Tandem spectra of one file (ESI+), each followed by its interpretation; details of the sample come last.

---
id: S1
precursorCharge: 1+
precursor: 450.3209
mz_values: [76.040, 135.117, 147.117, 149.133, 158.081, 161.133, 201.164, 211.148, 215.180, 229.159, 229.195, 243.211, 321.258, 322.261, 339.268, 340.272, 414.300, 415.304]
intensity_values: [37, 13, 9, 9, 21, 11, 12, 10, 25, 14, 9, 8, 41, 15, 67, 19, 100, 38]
ann: ["C2H6NO2+", "C10H15+", "C11H15+", "C11H17+", "C7H12NO3+", "C12H17+", "C15H21+", "C16H19+", "C16H23+", "C16H21O+", "C17H25+", "C18H27+", "C24H33+", null, "C24H35O+", null, "C26H40NO3+ (loss of 2 H2O)", null]
Assignment: Composition C26H44NO5+; not identified further. Class: Steroids and steroid derivatives. May be an in-source fragment. Estimated probability 1.00. RT 571 s.

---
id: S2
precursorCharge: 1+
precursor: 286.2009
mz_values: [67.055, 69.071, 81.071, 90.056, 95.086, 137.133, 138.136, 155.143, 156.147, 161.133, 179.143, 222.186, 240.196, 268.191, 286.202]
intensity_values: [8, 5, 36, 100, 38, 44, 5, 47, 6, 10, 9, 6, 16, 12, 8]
ann: ["C5H7+", "C5H9+", "C6H9+", "C3H8NO2+", "C7H11+", "C10H17+", null, "C10H19O+", null, "C12H17+", "C12H19O+", "C14H24NO+ (loss of CH2O2 + H2O)", "C14H26NO2+ (loss of CH2O2)", "C15H26NO3+ (loss of H2O)", "C15H28NO4+ precursor"]
Assignment: Composition C15H28NO4+; not identified further. Class: Carboxylic acids and derivatives. Estimated probability 1.00. RT 571 s.

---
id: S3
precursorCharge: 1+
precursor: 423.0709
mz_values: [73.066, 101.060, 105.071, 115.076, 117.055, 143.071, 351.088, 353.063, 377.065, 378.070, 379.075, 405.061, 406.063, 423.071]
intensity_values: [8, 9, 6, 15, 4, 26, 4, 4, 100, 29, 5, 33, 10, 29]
ann: [null, null, null, null, null, null, "C20H15O6+ (loss of C2O3)", null, "C21H13O7+ (loss of CH2O2)", null, null, "C22H13O8+ (loss of H2O)", null, "C22H15O9+ precursor"]
Assignment: Composition C22H15O9+; not identified further. Estimated probability 0.91. RT 578 s.

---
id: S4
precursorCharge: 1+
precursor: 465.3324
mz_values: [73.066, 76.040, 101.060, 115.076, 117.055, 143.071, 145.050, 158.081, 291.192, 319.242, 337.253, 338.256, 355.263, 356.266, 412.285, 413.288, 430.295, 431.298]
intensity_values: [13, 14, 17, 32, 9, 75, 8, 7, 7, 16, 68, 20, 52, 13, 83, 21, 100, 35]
ann: ["C4H9O+", "C2H6NO2+", "C5H9O2+", "C6H11O2+", "C5H9O3+", null, "C6H9O4+", "C7H12NO3+", "C13H27N2O5+", "C24H31+", "C24H33O+", null, "C24H35O2+", null, "C26H38NO3+ (loss of 2 H2O + NH3)", null, "C26H40NO4+ (loss of H2O + NH3)", null]
Assignment: C26H45N2O5+; most likely C26H41NO5 as [M+NH4]+. No structure assigned. Class: Steroids and steroid derivatives. Estimated probability 0.96. RT 578 s.
Candidates for C26H41NO5 [M+NH4]+, with the chance of each: CC(CCC(=O)NCC(=O)O)C1CCC2C3CCC4CC(=O)CCC4(C)C3CC(O)C12C (in silico) (12%) | not listed (88%)

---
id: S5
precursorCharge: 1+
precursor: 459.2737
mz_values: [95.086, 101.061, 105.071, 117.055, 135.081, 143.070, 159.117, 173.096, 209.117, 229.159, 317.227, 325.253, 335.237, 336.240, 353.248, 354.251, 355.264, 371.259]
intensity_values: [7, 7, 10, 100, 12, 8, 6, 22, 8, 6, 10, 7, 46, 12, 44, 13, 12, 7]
ann: ["C7H11+", "C5H9O2+", "C8H9+", "C5H9O3+", "C9H11O+", null, "C12H15+", "C12H13O+", "C12H17O3+", "C16H21O+", "C24H29+", "C23H33O+", "C24H31O+", null, "C24H33O2+", null, "C24H35O2+", "C24H35O3+ (loss of C3H4O3)"]
Assignment: Tentative composition C27H39O6+. Estimated probability 0.81. RT 580 s.

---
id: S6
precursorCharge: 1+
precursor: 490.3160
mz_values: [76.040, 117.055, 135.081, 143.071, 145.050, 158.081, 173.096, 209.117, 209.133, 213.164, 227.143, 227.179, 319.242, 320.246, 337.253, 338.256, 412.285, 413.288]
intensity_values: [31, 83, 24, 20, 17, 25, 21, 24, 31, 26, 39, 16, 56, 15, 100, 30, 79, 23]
ann: ["C2H6NO2+", "C5H9O3+", "C9H11O+", null, "C6H9O4+", "C7H12NO3+", "C12H13O+", "C12H17O3+", "C16H17+", "C16H21+", "C16H19O+", null, null, null, "C24H33O+", null, "C26H38NO3+ (loss of C2H6O3)", null]
Assignment: Composition C28H44NO6+; not identified further. Class: Steroids and steroid derivatives. Estimated probability 0.97. RT 581 s.

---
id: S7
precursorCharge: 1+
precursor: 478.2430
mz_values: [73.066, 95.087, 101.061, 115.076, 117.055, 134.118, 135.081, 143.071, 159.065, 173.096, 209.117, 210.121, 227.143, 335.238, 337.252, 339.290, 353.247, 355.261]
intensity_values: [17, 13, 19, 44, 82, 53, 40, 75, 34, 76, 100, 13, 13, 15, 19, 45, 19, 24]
ann: ["C4H9O+", "C7H11+", "C5H9O2+", "C6H11O2+", "C5H9O3+", null, "C9H11O+", null, "C7H11O4+", "C12H13O+", "C12H17O3+", null, "C16H19O+", "C24H31O+", null, null, null, null]
Assignment: Composition C25H36NO8+; not identified further. Class: Benzene and substituted derivatives. Estimated probability 0.99. RT 588 s.

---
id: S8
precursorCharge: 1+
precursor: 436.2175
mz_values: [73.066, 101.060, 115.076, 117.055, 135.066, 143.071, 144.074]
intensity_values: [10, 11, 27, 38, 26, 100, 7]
ann: ["C4H9O+", "C5H9O2+", "C6H11O2+", "C5H9O3+", "C5H11O4+", null, null]
Assignment: C19H34NO10+; most likely C19H30O10 as [M+NH4]+. No structure assigned. Estimated probability 0.93. RT 590 s.

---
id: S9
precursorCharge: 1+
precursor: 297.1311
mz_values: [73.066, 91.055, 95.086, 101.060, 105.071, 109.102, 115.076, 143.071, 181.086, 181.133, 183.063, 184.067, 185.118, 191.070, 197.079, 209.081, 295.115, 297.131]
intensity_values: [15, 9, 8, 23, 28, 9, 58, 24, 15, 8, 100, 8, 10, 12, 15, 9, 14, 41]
ann: ["C4H9O+", "C7H7+", "C7H11+", "C5H9O2+", "C8H9+", "C8H13+", "C6H11O2+", null, "C10H13O3+", null, "C7H12NaO4+", null, "C10H17O3+", "C11H11O3+", "C8H14NaO4+", "C11H13O4+ (loss of C2H9NaO2)", null, "C13H22NaO6+ precursor"]
Assignment: C13H22NaO6+; most likely C13H22O6 as [M+Na]+. No structure assigned. Estimated probability 0.95. RT 595 s.

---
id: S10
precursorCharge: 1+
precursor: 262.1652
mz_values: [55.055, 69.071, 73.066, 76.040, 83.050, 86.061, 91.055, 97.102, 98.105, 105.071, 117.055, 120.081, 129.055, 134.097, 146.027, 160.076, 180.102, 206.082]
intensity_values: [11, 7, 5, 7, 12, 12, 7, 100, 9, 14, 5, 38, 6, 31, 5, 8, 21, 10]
ann: ["C4H7+", "C5H9+", "C4H9O+", null, "C5H7O+", null, "C7H7+", "C7H13+", null, "C8H9+", "C5H9O3+", null, "C6H9O3+", null, null, "C10H10NO+", "C10H14NO2+ (loss of C2H10O3)", null]
Assignment: Composition C12H24NO5+; not identified further. Estimated probability 0.91. RT 596 s.

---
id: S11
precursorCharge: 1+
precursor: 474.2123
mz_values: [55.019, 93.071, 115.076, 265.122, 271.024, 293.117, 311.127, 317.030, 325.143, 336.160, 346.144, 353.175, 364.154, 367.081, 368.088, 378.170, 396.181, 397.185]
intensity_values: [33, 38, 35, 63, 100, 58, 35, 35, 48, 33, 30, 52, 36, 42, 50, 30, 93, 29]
ann: ["C3H3O+", "C7H9+", "C6H11O2+", "C18H17O2+", null, null, null, "C15H9O8+", "C20H21O4+", "C21H22NO3+", "C22H20NO3+", "C22H25O4+", "C22H22NO4+", null, null, "C23H24NO4+ (loss of C2H8O4)", "C23H26NO5+ (loss of C2H6O3)", null]
Assignment: C25H32NO8+; most likely C25H31NO8 as [M+H]+. No structure assigned. Estimated probability 0.94. RT 609 s.

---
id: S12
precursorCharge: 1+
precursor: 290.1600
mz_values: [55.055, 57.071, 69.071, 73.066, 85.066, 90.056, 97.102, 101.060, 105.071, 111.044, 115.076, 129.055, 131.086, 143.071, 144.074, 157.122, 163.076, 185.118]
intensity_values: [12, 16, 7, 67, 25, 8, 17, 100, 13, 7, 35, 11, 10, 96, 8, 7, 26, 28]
ann: [null, "C4H9+", "C5H9+", "C4H9O+", "C5H9O+", null, "C7H13+", "C5H9O2+", "C8H9+", "C6H7O2+", "C6H11O2+", "C6H9O3+", "C10H11+", null, null, "C9H17O2+", "C10H11O2+", "C10H17O3+"]
Assignment: C13H24NO6+; most likely C13H20O6 as [M+NH4]+. No structure assigned. Estimated probability 0.93. RT 611 s.

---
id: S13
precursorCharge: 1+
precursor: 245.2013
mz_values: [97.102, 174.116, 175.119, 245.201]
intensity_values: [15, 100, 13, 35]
ann: ["C7H13+", "C11H14N2+•", null, "C16H25N2+ precursor"]
Assignment: Composition C16H25N2+; not identified further. Estimated probability 0.94. RT 612 s.

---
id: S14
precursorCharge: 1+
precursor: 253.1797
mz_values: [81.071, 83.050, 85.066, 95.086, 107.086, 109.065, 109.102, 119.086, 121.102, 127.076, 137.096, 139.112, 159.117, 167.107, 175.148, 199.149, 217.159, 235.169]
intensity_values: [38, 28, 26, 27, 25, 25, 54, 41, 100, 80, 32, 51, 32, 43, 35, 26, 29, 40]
ann: ["C6H9+", "C5H7O+", "C5H9O+", "C7H11+", "C8H11+", "C7H9O+", "C8H13+", "C9H11+", "C9H13+", "C7H11O2+", "C9H13O+", "C9H15O+", "C12H15+ (loss of C3H10O3)", "C10H15O2+ (loss of C5H10O)", "C13H19+ (loss of C2H6O3)", "C15H19+ (loss of 3 H2O)", "C15H21O+ (loss of 2 H2O)", "C15H23O2+ (loss of H2O)"]
Assignment: C15H25O3+; most likely C15H24O3 as [M+H]+. No structure assigned. Estimated probability 0.92. RT 613 s.
Candidates for C15H24O3 [M+H]+, with the chance of each: tricinonoic acid, C=C(C=CC(CCC(C)=O)C(C)C)CCC(=O)O (15%) | 7-methylidene-10-oxo-4-propan-2-ylundec-5-enoic acid, C=C(C=CC(CCC(=O)O)C(C)C)CCC(C)=O (8%) | not listed (77%)

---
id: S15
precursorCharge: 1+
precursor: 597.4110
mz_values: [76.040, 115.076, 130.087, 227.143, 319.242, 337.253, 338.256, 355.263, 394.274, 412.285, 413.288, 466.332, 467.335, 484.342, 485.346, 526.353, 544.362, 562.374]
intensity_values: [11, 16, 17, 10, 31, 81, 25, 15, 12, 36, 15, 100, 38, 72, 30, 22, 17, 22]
ann: ["C2H6NO2+", "C6H11O2+", "C6H12NO2+", "C16H19O+", "C24H31+", null, null, null, "C23H38O5+•", "C23H40O6+•", null, "C30H44NO3+", null, "C30H46NO4+", null, "C32H48NO5+ (loss of H9NO3)", null, "C32H52NO7+ (loss of H2O + NH3)"]
Assignment: C32H57N2O8+; most likely C32H53NO8 as [M+NH4]+. No structure assigned. Class: Steroids and steroid derivatives. Estimated probability 0.94. RT 615 s.

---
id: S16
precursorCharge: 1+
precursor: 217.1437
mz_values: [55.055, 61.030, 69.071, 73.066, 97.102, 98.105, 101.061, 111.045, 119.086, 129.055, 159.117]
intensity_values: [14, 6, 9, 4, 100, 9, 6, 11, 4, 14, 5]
ann: ["C4H7+", "C2H5O2+", "C5H9+", "C4H9O+", "C7H13+", null, "C5H9O2+", "C6H7O2+", "C9H11+ (loss of C2H10O4)", "C6H9O3+ (loss of C5H12O)", null]
Assignment: C11H21O4+; most likely C11H20O4 as [M+H]+. No structure assigned. Estimated probability 0.92. RT 622 s.

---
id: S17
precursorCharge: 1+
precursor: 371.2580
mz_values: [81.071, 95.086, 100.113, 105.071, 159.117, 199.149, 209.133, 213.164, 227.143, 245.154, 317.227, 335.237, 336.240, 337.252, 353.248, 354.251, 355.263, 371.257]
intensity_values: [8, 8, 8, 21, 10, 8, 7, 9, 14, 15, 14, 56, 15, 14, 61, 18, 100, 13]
ann: [null, "C7H11+", null, "C8H9+", "C12H15+", "C15H19+", "C16H17+", "C16H21+", "C16H19O+", null, null, "C24H31O+ (loss of 2 H2O)", null, null, "C24H33O2+ (loss of H2O)", null, null, "C24H35O3+ precursor"]
Assignment: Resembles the [M+H]+ spectrum of a known compound (CC(CCC(=O)OCC#CCO)C1CCC2C3CCC4CC(=O)CCC4(C)C3CC(O)C12C, m/z 459.3105); the precursor differs by -C4H8O2. Likely C24H34O3, observed as [M+H]+. The link is tentative. RT 624 s.

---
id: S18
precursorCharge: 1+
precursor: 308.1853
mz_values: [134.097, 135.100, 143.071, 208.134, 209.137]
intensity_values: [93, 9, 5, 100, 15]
ann: ["C9H12N+", null, null, "C12H18NO2+", null]
Assignment: C17H26NO4+; most likely C17H25NO4 as [M+H]+. No structure assigned. Class: Carboxylic acids and derivatives. Estimated probability 0.99. RT 624 s.

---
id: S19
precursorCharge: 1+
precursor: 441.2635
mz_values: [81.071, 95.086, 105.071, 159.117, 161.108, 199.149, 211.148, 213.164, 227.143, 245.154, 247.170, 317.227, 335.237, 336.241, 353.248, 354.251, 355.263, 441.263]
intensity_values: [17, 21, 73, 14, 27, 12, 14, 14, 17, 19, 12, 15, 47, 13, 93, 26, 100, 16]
ann: ["C6H9+", "C7H11+", "C8H9+", "C12H15+", null, "C15H19+", "C16H19+", "C16H21+", "C16H19O+", "C16H21O2+", "C16H23O2+", "C24H29+", "C24H31O+", null, "C24H33O2+ (loss of C3H4O3)", null, "C24H35O2+ (loss of C3H2O3)", "C27H37O5+ precursor"]
Assignment: Tentative composition C27H37O5+. Estimated probability 0.65. RT 625 s.

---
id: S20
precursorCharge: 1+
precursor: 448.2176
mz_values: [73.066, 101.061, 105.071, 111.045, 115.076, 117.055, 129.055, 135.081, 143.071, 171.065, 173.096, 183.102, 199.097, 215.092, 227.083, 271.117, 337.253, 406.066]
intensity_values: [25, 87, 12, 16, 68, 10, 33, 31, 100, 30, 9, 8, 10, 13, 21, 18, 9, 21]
ann: ["C4H9O+", "C5H9O2+", "C8H9+", "C6H7O2+", "C6H11O2+", "C5H9O3+", "C6H9O3+", "C9H11O+", null, "C8H11O4+", "C12H13O+", "C10H15O3+", "C10H15O4+", "C10H15O5+", null, null, null, null]
Assignment: C20H34NO10+; most likely C20H30O10 as [M+NH4]+. No structure assigned. Class: Carboxylic acids and derivatives. Estimated probability 0.90. RT 627 s.

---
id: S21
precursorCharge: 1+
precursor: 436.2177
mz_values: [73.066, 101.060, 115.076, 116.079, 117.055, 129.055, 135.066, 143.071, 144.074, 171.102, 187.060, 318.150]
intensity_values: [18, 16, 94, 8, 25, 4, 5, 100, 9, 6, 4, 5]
ann: ["C4H9O+", "C5H9O2+", "C6H11O2+", null, "C5H9O3+", "C6H9O3+", "C5H11O4+", null, null, "C9H15O3+", "C8H11O5+", null]
Assignment: C19H34NO10+; most likely C19H30O10 as [M+NH4]+. No structure assigned. Estimated probability 0.93. RT 630 s.

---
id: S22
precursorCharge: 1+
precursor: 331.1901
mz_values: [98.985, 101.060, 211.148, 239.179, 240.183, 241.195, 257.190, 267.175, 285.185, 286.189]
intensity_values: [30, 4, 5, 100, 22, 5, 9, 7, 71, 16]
ann: [null, null, "C16H19+", "C18H23+ (loss of C2H4O4)", null, "C18H25+ (loss of C2H2O4)", "C18H25O+ (loss of C2H2O3)", "C19H23O+ (loss of CH2O2 + H2O)", "C19H25O2+ (loss of CH2O2)", null]
Assignment: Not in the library, but it fragments like Gibberellin A12 (C=C1CC23CC1CCC2C1(C)CCCC(C)(C(=O)O)C1C3C(=O)O) offset by -2.0157 = -H2. Likely C20H26O4, observed as [M+H]+. Treat the relationship as a lead only. RT 630 s.

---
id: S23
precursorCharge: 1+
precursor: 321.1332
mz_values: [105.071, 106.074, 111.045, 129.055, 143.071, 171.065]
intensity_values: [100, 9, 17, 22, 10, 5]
ann: ["C8H9+", null, "C6H7O2+", "C6H9O3+", null, "C8H11O4+"]
Assignment: C17H21O6+; most likely C17H20O6 as [M+H]+. No structure assigned. Estimated probability 0.77. RT 630 s.

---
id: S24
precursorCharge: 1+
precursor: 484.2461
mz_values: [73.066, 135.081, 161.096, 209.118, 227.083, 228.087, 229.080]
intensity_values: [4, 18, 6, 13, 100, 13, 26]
ann: ["C4H9O+", "C9H11O+", "C11H13O+", "C12H17O3+", "C12H16ClO2+", null, null]
Assignment: C25H39ClNO6+; most likely C25H35ClO6 as [M+NH4]+. No structure assigned. Class: Benzene and substituted derivatives. Estimated probability 0.94. RT 630 s.
Candidates for C25H35ClO6 [M+NH4]+, with the chance of each: CC(C)(c1ccc(OCC(O)CCl)cc1)c1ccc(OCC(O)COCCCCO)cc1 (26%) | COCC(C)OCC(O)COc1ccc(C(C)(C)c2ccc(OCC(O)CCl)cc2)cc1 (in silico) (13%) | not listed (61%)

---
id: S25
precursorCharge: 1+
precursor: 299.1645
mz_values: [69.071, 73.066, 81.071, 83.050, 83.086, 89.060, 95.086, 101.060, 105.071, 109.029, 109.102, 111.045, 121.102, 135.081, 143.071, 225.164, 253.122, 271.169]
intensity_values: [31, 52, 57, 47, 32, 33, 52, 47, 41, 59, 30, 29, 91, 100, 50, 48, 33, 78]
ann: ["C5H9+", "C4H9O+", "C6H9+", "C5H7O+", "C6H11+", null, "C7H11+", "C5H9O2+", "C8H9+", "C6H5O2+", "C8H13+", "C6H7O2+", "C9H13+", "C9H11O+", null, "C17H21+ (loss of C2H2O3)", null, "C18H23O2+ (loss of CO)"]
Assignment: Level 4: C19H23O3+. RT 632 s.

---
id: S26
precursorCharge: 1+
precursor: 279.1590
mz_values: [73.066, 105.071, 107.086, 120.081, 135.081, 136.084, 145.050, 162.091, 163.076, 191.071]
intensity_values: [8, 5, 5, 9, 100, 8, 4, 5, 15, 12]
ann: ["C4H9O+", "C8H9+", "C8H11+", null, "C9H11O+", null, "C6H9O4+", null, "C10H11O2+", "C11H11O3+ (loss of C5H12O)"]
Assignment: C16H23O4+; most likely C16H22O4 as [M+H]+. No structure assigned. Estimated probability 0.97. RT 632 s.

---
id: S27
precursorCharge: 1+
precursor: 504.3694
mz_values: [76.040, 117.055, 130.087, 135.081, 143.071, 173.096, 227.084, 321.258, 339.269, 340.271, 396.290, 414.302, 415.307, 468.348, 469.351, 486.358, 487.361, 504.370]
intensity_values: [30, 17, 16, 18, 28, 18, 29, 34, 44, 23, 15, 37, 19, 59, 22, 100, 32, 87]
ann: ["C2H6NO2+", "C5H9O3+", "C6H12NO2+", "C9H11O+", null, "C12H13O+", null, null, "C24H35O+", null, null, "C26H40NO3+ (loss of C4H10O2)", null, "C30H46NO3+ (loss of 2 H2O)", null, "C30H48NO4+ (loss of H2O)", null, "C30H50NO5+ precursor"]
Assignment: Composition C30H50NO5+; not identified further. Class: Steroids and steroid derivatives. Estimated probability 1.00. RT 633 s.

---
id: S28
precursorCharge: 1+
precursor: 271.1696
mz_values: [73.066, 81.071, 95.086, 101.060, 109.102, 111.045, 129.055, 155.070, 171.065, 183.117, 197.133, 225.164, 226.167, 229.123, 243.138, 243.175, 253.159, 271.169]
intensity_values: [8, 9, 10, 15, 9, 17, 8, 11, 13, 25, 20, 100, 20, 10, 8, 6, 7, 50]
ann: ["C4H9O+", "C6H9+", "C7H11+", "C5H9O2+", "C8H13+", "C6H7O2+", null, null, null, "C14H15+ (loss of C4H8O2)", "C15H17+ (loss of C3H6O2)", "C17H21+ (loss of CH2O2)", null, "C15H17O2+ (loss of C3H6)", "C16H19O2+ (loss of C2H4)", "C17H23O+ (loss of CO)", "C18H21O+ (loss of H2O)", "C18H23O2+ precursor"]
Assignment: Composition C18H23O2+; not identified further. Estimated probability 0.99. Possibly an in-source product of S25. RT 635 s.

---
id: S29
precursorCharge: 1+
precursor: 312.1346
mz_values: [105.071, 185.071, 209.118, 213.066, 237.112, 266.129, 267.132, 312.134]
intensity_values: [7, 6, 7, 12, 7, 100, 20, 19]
ann: ["C8H9+", "C11H9N2O+", null, "C12H9N2O2+ (loss of C5H9NO)", null, "C16H16N3O+ (loss of CH2O2)", null, "C17H18N3O3+ precursor"]
Assignment: C17H18N3O3+; most likely C17H17N3O3 as [M+H]+. No structure assigned. Estimated probability 0.93. RT 636 s.
Candidates for C17H17N3O3 [M+H]+, with the chance of each: CC(C)C(NC(=O)c1cc2c(cn1)[nH]c1ccccc12)C(=O)O (31%) | CC(C)C(NC(=O)c1nccc2c1[nH]c1ccccc12)C(=O)O (in silico) (9%) | not listed (60%)

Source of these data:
Organism or sample type: Fusarium fujikuroi
Instrument: Q Exactive
This injection: material: culture extract; medium: high-nitrogen ICI medium (60 mM NH4NO3); treatment: conditioned medium of R. solanacearum GMI1000 (ralsolamycin producer)
Dataset: Fusarium
Repository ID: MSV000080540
